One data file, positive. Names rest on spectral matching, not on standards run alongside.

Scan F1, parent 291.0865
strong (>30%): 123.044 [C7H7O2+] 139.039 [C7H7O3+]
medium (5-30%): 147.044 [C9H7O2+] 161.060 [C10H9O2+] 165.055 [C9H9O3+] 207.065 [C11H11O4+ (loss of C4H4O2)] 291.086 [precursor]
weak (<5%): 95.049 [C6H7O+] 119.049 [C8H7O+] 151.039 [C8H7O3+] 179.070 [C10H11O3+]
Interpretation: Level 2: epicatechin | C15H14O6 | [M+H]+ | Oc1cc(O)c2c(c1)OC(c1ccc(O)c(O)c1)C(O)C2 The isomer 3`,4,4`,5,7-Pentahydroxyflavan (Oc1cc(O)c2c(c1)OC(c1ccc(O)c(O)c1)CC2O) fits about as well. Compound class: Phenylpropanoids and polyketides > Flavonoids. It comes off at 1.1 min.

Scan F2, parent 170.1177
strong (>30%): 85.065 [C5H9O+ (loss of C4H7NO)] 95.086 [C7H11+ (loss of C2H5NO2)] 110.060 [C6H8NO+ (loss of C3H8O)] 110.096 [C7H12N+ (loss of C2H4O2)] 138.091 [C8H12NO+ (loss of CH4O)] 140.107 [C8H14NO+ (loss of CH2O)] 170.118 [precursor]
medium (5-30%): 82.065 [C5H8N+ (loss of C4H8O2)] 87.945 93.070 [C7H9+ (loss of C2H7NO2)] 96.044 [C5H6NO+ (loss of C4H10O)] 96.081 [C6H10N+ (loss of C3H6O2)] 97.052 97.065 [C6H9O+ (loss of C3H7NO)] 105.955 113.096 [C7H13O+ (loss of C2H3NO)] 120.081 [C8H10N+ (loss of CH6O2)] 123.966 127.112 [C8H15O+ (loss of HNCO)] 128.971 146.982
weak (<5%): 71.049 82.029 83.086 91.054 108.081 121.065 123.081
Interpretation: Composition C9H16NO2+; not identified further. It comes off at 1.2 min.

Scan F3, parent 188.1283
strong (>30%): 110.096 [C7H12N+ (loss of C2H6O3)] 138.091 [C8H12NO+ (loss of CH6O2)] 156.102 [C8H14NO2+ (loss of CH4O)] 170.118 [C9H16NO2+ (loss of H2O)]
medium (5-30%): 72.081 [C4H10N+] 82.065 [C5H8N+] 83.086 [C6H11+] 93.070 [C7H9+ (loss of C2H9NO3)] 95.086 [C7H11+ (loss of C2H7NO3)] 96.045 [C5H6NO+ (loss of C4H12O2)] 96.081 [C6H10N+ (loss of C3H8O3)] 97.065 [C6H9O+ (loss of C3H9NO2)] 100.076 [C5H10NO+ (loss of C4H8O2)] 110.060 [C6H8NO+ (loss of C3H10O2)] 140.107 [C8H14NO+ (loss of CH4O2)]
weak (<5%): 79.055 91.055 97.053 121.065 146.060
Interpretation: Ion C9H18NO3+, likely [M+H]+ of C9H17NO3; structure open. It comes off at 1.4 min.

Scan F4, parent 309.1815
strong (>30%): 83.086 [C6H11+] 126.091 [C7H12NO+] 166.086 [C9H12NO2+] 291.171 [C16H23N2O3+ (loss of H2O)]
medium (5-30%): 84.081 [C5H10N+] 138.091 [C8H12NO+] 263.109 309.183 [precursor]
weak (<5%): 124.077 148.075 164.198 184.098 [C9H14NO3+]
Interpretation: Formula only (level 4): C16H24N2O4, [M+H]+. It comes off at 1.9 min.

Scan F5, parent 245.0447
strong (>30%): 245.044 [precursor]
medium (5-30%): 155.049 [C11H7O+ (loss of C2H2O4)] 174.104 183.044 [C12H7O2+ (loss of CH2O3)] 199.039 [C12H7O3+ (loss of CH2O2)] 201.054 [C12H9O3+ (loss of CO2)] 227.034 [C13H7O4+ (loss of H2O)]
weak (<5%): 70.989 81.033 145.065 [C10H9O+ (loss of C3O4)] 171.045 [C11H7O2+ (loss of C2H2O3)] 171.079 172.086 173.060 [C11H9O2+ (loss of C2O3)] 173.091 187.073 188.078 193.980 199.072 200.081 200.981 202.097 213.753 217.081 218.083 227.057
Interpretation: Ion C13H9O5+, likely [M+H]+ of C13H8O5; structure open. It comes off at 2.3 min.
Chance of each structure for C13H8O5 [M+H]+: Urolithin C, O=c1oc2cc(O)ccc2c2cc(O)c(O)cc12, p=0.25 | 4,9,10-trihydroxybenzo[c]chromen-6-one, O=c1oc2c(O)cccc2c2c(O)c(O)ccc12, p=0.07 | something else, p=0.68

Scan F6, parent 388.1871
strong (>30%): 70.065 [C4H8N+] 388.187 [precursor]
medium (5-30%): 112.087 [C5H10N3+] 133.065 [C9H9O+] 191.070 [C11H11O3+]
weak (<5%): 105.070 163.076
Interpretation: Ion formula probably C20H26N3O5+. Another ion of the same compound would help confirm this. It comes off at 2.3 min.

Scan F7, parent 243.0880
strong (>30%): 172.087 [C10H10N3+ (loss of C2HNO2)] 243.088 [precursor]
medium (5-30%): 198.066 [C11H8N3O+ (loss of CH3NO)] 216.077 [C11H10N3O2+ (loss of HCN)]
weak (<5%): 71.093 93.941 97.963 100.917 124.990 145.076 [C9H9N2+ (loss of C3H2N2O2)] 170.071 [C10H8N3+ (loss of C2H3NO2)] 192.229 200.082 [C11H10N3O+ (loss of HNCO)] 215.071
Interpretation: C12H10N4O2, seen as [M+H]+. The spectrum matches lumichrome, c1(O)nc(O)c2nc3cc(C)c(C)cc3nc2n1 (MSI level 2). (Organoheterocyclic compounds / Pteridines and derivatives). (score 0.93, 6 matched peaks). It comes off at 2.5 min.

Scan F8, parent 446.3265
strong (>30%): 428.316 [C27H42NO3+ (loss of H2O)]
medium (5-30%): 100.076 [C5H10NO+] 128.071 [C6H10NO2+] 161.133 [C12H17+] 271.206 [C19H27O+] 446.326 [precursor]
weak (<5%): 156.102 253.195 273.221 381.279
Interpretation: Composition C27H44NO4+; not identified further. Class: Steroids and steroid derivatives. It comes off at 3.3 min.

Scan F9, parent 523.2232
strong (>30%): 107.049 [C7H7O+] 236.107 [C16H14NO+] 294.112 [C18H16NO3+] 400.154 [C25H22NO4+]
medium (5-30%): 89.060 133.086 146.060 [C9H8NO+] 188.070 [C11H10NO2+] 311.139 [C18H19N2O3+] 417.181 [C25H25N2O4+] 506.197 [C32H28NO5+ (loss of NH3)]
weak (<5%): 73.029 [C3H5O2+] 80.055 87.044 130.065 [C9H8N+] 177.112 234.091 [C16H12NO+] 252.102 [C16H14NO2+] 273.161
Interpretation: Ion C32H31N2O5+, likely [M+H]+ of C32H30N2O5; structure open. It comes off at 3.3 min.

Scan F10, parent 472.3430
strong (>30%): 135.080 [C9H11O+] 147.080 [C10H11O+] 161.133 [C12H17+] 255.211 [C19H27+] 273.221 [C19H29O+] 412.321 [C27H42NO2+ (loss of C2H4O2)] 443.315 [C28H43O4+ (loss of CH3N)]
medium (5-30%): 79.055 [C6H7+] 81.070 [C6H9+] 93.070 [C7H9+] 95.086 [C7H11+] 105.070 [C8H9+] 107.086 [C8H11+] 119.086 [C9H11+] 121.101 123.080 [C8H11O+] 133.101 [C10H13+] 135.117 140.107 [C8H14NO+] 145.101 [C11H13+] 147.117 [C11H15+] 149.096 [C10H13O+] 159.117 [C12H15+] 164.107 [C10H14NO+] 173.133 [C13H17+] 383.295 [C26H39O2+ (loss of C3H7NO2)] 395.294 [C27H39O2+ (loss of C2H7NO2)] 472.344 [precursor]
Interpretation: Composition C29H46NO4+; not identified further. Class: Steroids and steroid derivatives. It comes off at 3.6 min.

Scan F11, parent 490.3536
strong (>30%): 135.080 [C9H11O+] 161.133 [C12H17+] 255.211 [C19H27+] 273.221 [C19H29O+] 412.321 [C27H42NO2+ (loss of C2H6O3)] 443.315 [C28H43O4+ (loss of CH5NO)] 472.342 [C29H46NO4+ (loss of H2O)]
medium (5-30%): 93.070 [C7H9+] 95.086 [C7H11+] 105.070 [C8H9+] 107.086 [C8H11+] 109.101 [C8H13+] 119.085 [C9H11+] 121.101 123.080 [C8H11O+] 133.101 [C10H13+] 135.117 145.101 [C11H13+] 147.080 [C10H11O+] 147.117 [C11H15+] 149.096 [C10H13O+] 159.117 [C12H15+] 173.133 [C13H17+] 383.295 [C26H39O2+] 395.295 [C27H39O2+ (loss of C2H9NO3)] 430.331 [C27H44NO3+ (loss of C2H4O2)] 454.331 [C29H44NO3+ (loss of 2 H2O)] 490.354 [precursor]
Interpretation: Composition C29H48NO5+; not identified further. Class: Steroids and steroid derivatives. It comes off at 3.6 min.

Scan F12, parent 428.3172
strong (>30%): 136.076 [C8H10NO+] 410.307 [C27H40NO2+ (loss of H2O)] 428.317 [precursor]
medium (5-30%): 105.070 [C8H9+] 133.101 [C10H13+] 138.092 [C8H12NO+] 149.133 [C11H17+] 156.102 [C8H14NO2+] 161.132 [C12H17+] 255.209 273.222 [C19H29O+]
weak (<5%): 118.119 127.965
Interpretation: Composition C27H42NO3+; not identified further. Class: Steroids and steroid derivatives. It comes off at 3.7 min.

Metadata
Listed for the study as a whole: Homo sapiens, Solanum lycopersicum
Acquired on: Q Exactive
Extract: 70/30 methanol/water, SPE
Material: mixture of extracts
Method: C18-polar chromatography, positive mode, Q Exactive
Group: mixture percent fecal 1_fecal 2_tomato_serum: 50_50_0_0
Data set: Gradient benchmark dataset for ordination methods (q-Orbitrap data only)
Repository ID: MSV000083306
